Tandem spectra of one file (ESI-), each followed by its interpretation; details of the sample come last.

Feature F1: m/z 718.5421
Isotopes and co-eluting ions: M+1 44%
255.2339 (100, C16H31O2-), 283.2653 (38, C18H35O2-), 480.3101 (5, C23H47NO7P-), 718.5439 (19, C39H77NO8P- (precursor))
Annotation: [M-H]- of PE 16:0_18:0, C39H78NO8P (rule-based lipid annotation). It comes off at 720 s. Energy setting: 25.

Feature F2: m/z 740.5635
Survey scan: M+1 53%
281.2495 (79, C18H33O2-), 291.2334 (7, C19H31O2-), 295.2653 (100, C19H35O2-), 305.2493 (7, C20H33O2-), 307.2654 (27, C20H35O2-), 462.3038 (7), 476.3196 (5), 740.5626 (39, C42H79NO7P- (precursor))
Annotation: Ion C42H79NO7P-, likely [M-H]- of C42H80NO7P; structure open. Confidence 0.99. It comes off at 720 s. Energy setting: 25.

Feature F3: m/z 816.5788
78.9582 (16), 152.9955 (28, C3H6O5P-), 279.2344 (33, C18H31O2-), 281.2497 (100, C18H33O2-), 283.2652 (28, C18H35O2-), 307.2654 (18, C20H35O2-), 309.2818 (27, C20H37O2-), 311.2973 (18, C20H39O2-), 339.3275 (18, C22H43O2-), 419.2595 (18, C28H35O3-), 475.3248 (14), 729.5479 (37, C41H78O8P-), 756.5946 (59), 816.5828 (13, C44H83NO10P- (precursor))
Annotation: Ion formula C44H83NO10P-; adduct and structure open. Confidence 0.98. It comes off at 721 s. Energy setting: 25.

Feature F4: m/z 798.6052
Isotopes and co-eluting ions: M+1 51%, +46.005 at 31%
168.0435 (6, C4H11NO4P-), 253.2176 (5, C16H29O2-), 255.2339 (18, C16H31O2-), 279.2339 (16, C18H31O2-), 281.2496 (100, C18H33O2-), 283.2650 (15, C18H35O2-), 307.2653 (40, C20H35O2-), 309.2809 (44, C20H37O2-), 311.2969 (5, C20H39O2-), 335.2970 (28, C22H39O2-), 798.6071 (30, C45H85NO8P- (precursor))
Annotation: Ion C45H85NO8P-, likely [M-H]- of C45H86NO8P; structure open. Class: Glycerophospholipids. Confidence 0.96. It comes off at 721 s. Energy setting: 25.

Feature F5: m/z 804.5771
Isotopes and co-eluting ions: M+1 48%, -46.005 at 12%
255.2339 (36, C16H31O2-), 267.2336 (12, C17H31O2-), 281.2495 (100, C18H33O2-), 355.2665 (10), 744.5714 (38)
Annotation: Ion formula C43H83NO10P-; adduct and structure open. Confidence 0.99. It comes off at 722 s. Energy setting: 25.

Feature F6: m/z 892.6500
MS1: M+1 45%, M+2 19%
283.2431 (8, C21H31-), 327.2344 (27, C22H31O2-), 357.2813 (100, C24H37O2-), 492.3492 (10), 522.3949 (5, C27H57NO6P-), 832.6251 (49, C49H87NO7P-)
Annotation: Ion C51H91NO9P-, likely [M+HCOO]- of C50H90NO7P; structure open. Class: Glycerophospholipids. Confidence 0.96. It comes off at 722 s. Energy setting: 25.

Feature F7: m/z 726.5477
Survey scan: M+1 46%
279.2340 (87, C18H31O2-), 281.2495 (86, C18H33O2-), 307.2653 (100, C20H35O2-), 436.2872 (8), 462.2985 (7), 464.3172 (6, C23H47NO6P-), 726.5468 (39, C41H77NO7P- (precursor))
Annotation: Ion C41H77NO7P-, likely [M-H]- of C41H78NO7P; structure open. Confidence 0.99. It comes off at 723 s. Energy setting: 25.

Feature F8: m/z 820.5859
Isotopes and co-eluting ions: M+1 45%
140.0114 (4, C2H7NO4P-), 255.2336 (6, C16H31O2-), 259.2444 (6, C19H31-), 269.2493 (13, C17H33O2-), 283.2654 (6, C18H35O2-), 303.2341 (100, C20H31O2-), 305.2496 (6, C20H33O2-), 333.2818 (9, C22H37O2-), 337.3129 (40, C22H41O2-), 534.3564 (6), 760.5915 (7), 820.5910 (19, C47H83NO8P- (precursor))
Annotation: Ion C47H83NO8P-, likely [M-H]- of C47H84NO8P; structure open. Class: Glycerophospholipids. Confidence 0.99. It comes off at 723 s. Energy setting: 25.

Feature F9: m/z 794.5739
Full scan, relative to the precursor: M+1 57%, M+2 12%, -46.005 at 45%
140.0112 (5), 259.2434 (7, C19H31-), 303.2341 (100, C20H31O2-), 311.2969 (41, C20H39O2-), 508.3431 (7, C25H51NO7P-), 794.5743 (18, C45H81NO8P- (precursor))
Annotation: Level 3: PE 20:0_20:4 | C45H82NO8P | [M-H]-. It comes off at 723 s. Energy setting: 25.

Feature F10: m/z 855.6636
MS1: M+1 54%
78.9582 (7), 168.0429 (23, C4H11NO4P-), 795.6418 (100, C46H88N2O6P-)
Annotation: Lipid: SM 42:3;O2 (C47H91N2O6P, [M+HCOO]-). It comes off at 724 s. Energy setting: 25.

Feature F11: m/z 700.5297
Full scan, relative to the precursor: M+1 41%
253.2174 (12, C16H29O2-), 255.2339 (15, C16H31O2-), 281.2496 (100, C18H33O2-), 436.2853 (7, C21H43NO6P-), 700.5342 (18, C39H75NO7P- (precursor))
Annotation: Ion C39H75NO7P-, likely [M-H]- of C39H76NO7P; structure open. Class: Glycerophospholipids. Confidence 0.99. It comes off at 725 s. Energy setting: 25.

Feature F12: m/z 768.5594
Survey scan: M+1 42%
140.0112 (5), 196.0384 (4, C5H11NO5P-), 279.2339 (4, C18H31O2-), 281.2496 (10, C18H33O2-), 283.2654 (34, C18H35O2-), 293.2501 (19, C19H33O2-), 305.2498 (100, C20H33O2-), 307.2654 (10, C20H35O2-), 480.3147 (8), 768.5680 (20)
Annotation: [M-H]- of PE 18:0_20:3, C43H80NO8P (rule-based lipid annotation). Chain lengths come from the fragments; sn-positions and double-bond positions are open. It comes off at 725 s. Energy setting: 25.

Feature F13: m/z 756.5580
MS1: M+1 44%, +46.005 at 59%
279.2343 (5, C18H31O2-), 281.2495 (36, C18H33O2-), 283.2650 (13, C18H35O2-), 293.2498 (36, C19H33O2-), 309.2810 (100, C20H37O2-), 464.3166 (8, C23H47NO6P-)
Annotation: [M-H]- of PE 18:0_19:2, C42H80NO8P (rule-based lipid annotation). It comes off at 726 s. Energy setting: 25.

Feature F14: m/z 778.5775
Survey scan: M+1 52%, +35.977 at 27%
255.2335 (14, C16H31O2-), 305.2502 (11, C20H33O2-), 329.2505 (13, C22H33O2-), 331.2656 (41, C22H35O2-), 333.2812 (100, C22H37O2-), 359.2971 (90, C24H39O2-), 436.2837 (9, C21H43NO6P-), 462.3017 (7, C23H45NO6P-), 778.5796 (37, C45H81NO7P- (precursor))
Annotation: Ion C45H81NO7P-, likely [M-H]- of C45H82NO7P; structure open. Confidence 0.95. It comes off at 726 s. Energy setting: 25.

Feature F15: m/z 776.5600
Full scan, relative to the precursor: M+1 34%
78.9582 (5), 124.8781 (5), 168.0442 (5, C4H11NO4P-), 253.2176 (43, C16H29O2-), 255.2339 (28, C16H31O2-), 281.2492 (13, C18H33O2-), 285.2617 (25), 301.2165 (5), 329.2499 (100, C22H33O2-), 357.2810 (7, C24H37O2-), 464.3171 (22, C23H47NO6P-), 487.0632 (5), 716.5312 (22), 776.5598 (25, C45H79NO7P- (precursor))
Annotation: Ion C45H79NO7P-, likely [M-H]- of C45H80NO7P; structure open. Confidence 0.97. It comes off at 727 s. Energy setting: 25.

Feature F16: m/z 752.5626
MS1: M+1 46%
305.2496 (100, C20H33O2-), 333.2812 (50, C22H37O2-), 436.2841 (5, C21H43NO6P-), 464.3168 (9, C23H47NO6P-), 752.5632 (21, C43H79NO7P- (precursor))
Annotation: Ion C43H79NO7P-, likely [M-H]- of C43H80NO7P; structure open. Confidence 0.99. It comes off at 727 s. Energy setting: 25.

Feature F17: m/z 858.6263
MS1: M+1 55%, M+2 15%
168.0427 (4, C4H11NO4P-), 281.2496 (33, C18H33O2-), 283.2654 (31, C18H35O2-), 307.2653 (100, C20H35O2-), 309.2815 (13, C20H37O2-), 335.2972 (6, C22H39O2-), 508.3416 (4, C25H51NO7P-), 798.6046 (45, C45H85NO8P-)
Annotation: [M+HCOO]- of PC 38:2, C46H88NO8P (rule-based lipid annotation). It comes off at 727 s. Energy setting: 25.

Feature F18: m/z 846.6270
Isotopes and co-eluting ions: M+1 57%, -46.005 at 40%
168.0431 (6, C4H11NO4P-), 241.2185 (5, C15H29O2-), 255.2337 (31, C16H31O2-), 269.2498 (15, C17H33O2-), 281.2496 (100, C18H33O2-), 283.2654 (10, C18H35O2-), 295.2653 (20, C19H35O2-), 297.2810 (31, C19H37O2-), 303.2337 (13, C20H31O2-), 309.2809 (12, C20H37O2-), 323.2969 (18, C21H39O2-), 363.3298 (5), 522.3562 (4), 786.6071 (67)
Annotation: Level 3: PC 37:1 | C45H88NO8P | [M+HCOO]-. Only the total of carbons and double bonds is known. It comes off at 727 s. Energy setting: 25.

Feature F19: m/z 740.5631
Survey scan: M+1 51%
267.2335 (6, C17H31O2-), 279.2341 (10, C18H31O2-), 281.2496 (100, C18H33O2-), 295.2653 (80, C19H35O2-), 307.2654 (16, C20H35O2-), 309.2819 (5), 321.2815 (9, C21H37O2-), 462.3014 (5, C23H45NO6P-), 476.3190 (7), 740.5637 (33, C42H79NO7P- (precursor))
Annotation: Ion C42H79NO7P-, likely [M-H]- of C42H80NO7P; structure open. Class: Glycerophospholipids. Confidence 0.99. It comes off at 728 s. Energy setting: 25.

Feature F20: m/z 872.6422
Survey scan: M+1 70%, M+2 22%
112.9851 (29), 206.8336 (5), 269.2493 (32, C17H33O2-), 281.2496 (84, C18H33O2-), 295.2652 (72, C19H35O2-), 307.2657 (10, C20H35O2-), 309.2803 (78, C20H37O2-), 323.2964 (48, C21H39O2-), 335.2965 (22, C22H39O2-), 380.4021 (6), 612.9789 (5), 643.2783 (6), 812.6211 (100, C46H87NO8P-)
Annotation: PC 39:2, C47H90NO8P, [M+HCOO]-; phosphatidylcholine by its class-specific fragments. It comes off at 728 s. Energy setting: 25.

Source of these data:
Species: Homo sapiens
Acquired on: ABI Sciex 6600 TripleTOF
Strain: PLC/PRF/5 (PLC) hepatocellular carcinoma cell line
Genotype: circLARP2 knockout
Material: Cultured cells
Sample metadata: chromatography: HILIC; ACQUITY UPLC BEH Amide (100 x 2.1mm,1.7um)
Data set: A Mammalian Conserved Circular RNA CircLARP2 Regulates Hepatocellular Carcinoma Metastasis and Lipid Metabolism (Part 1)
